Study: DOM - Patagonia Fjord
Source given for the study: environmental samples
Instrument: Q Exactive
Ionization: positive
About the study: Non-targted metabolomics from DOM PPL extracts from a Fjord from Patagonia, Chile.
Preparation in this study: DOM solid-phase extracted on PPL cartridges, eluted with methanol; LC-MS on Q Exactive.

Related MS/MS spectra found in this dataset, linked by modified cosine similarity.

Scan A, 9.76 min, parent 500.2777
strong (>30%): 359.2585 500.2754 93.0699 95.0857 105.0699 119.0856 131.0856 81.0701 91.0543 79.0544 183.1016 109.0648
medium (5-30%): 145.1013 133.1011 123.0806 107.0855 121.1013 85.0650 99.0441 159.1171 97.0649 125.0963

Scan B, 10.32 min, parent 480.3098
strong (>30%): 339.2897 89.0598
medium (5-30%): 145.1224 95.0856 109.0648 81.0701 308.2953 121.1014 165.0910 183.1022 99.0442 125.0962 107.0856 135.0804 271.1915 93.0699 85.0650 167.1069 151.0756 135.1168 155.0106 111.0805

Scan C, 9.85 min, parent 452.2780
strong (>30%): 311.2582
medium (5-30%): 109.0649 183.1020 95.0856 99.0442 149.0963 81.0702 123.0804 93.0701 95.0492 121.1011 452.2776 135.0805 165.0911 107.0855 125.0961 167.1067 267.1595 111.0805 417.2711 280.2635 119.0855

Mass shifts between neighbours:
C to A: +47.9997, +C4
C to B: +28.0318, +C2H4

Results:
C: Lipid: LPE 16:1 (C21H42NO7P, [M+H]+).
A: LPE 20:5, C25H42NO7P, [M+H]+; lysophosphatidylethanolamine by its class-specific fragments. The chain is known only by its carbons and double bonds.
B: Fragments: 339.2897 C21H39O3+, 145.1224 C8H17O2+, 109.0648 C7H9O+, 95.0856 C7H11+, 89.0598 C4H9O2+, 81.0701 C6H9+. LPE 18:1, C23H46NO7P, [M+H]+; lysophosphatidylethanolamine by its class-specific fragments.
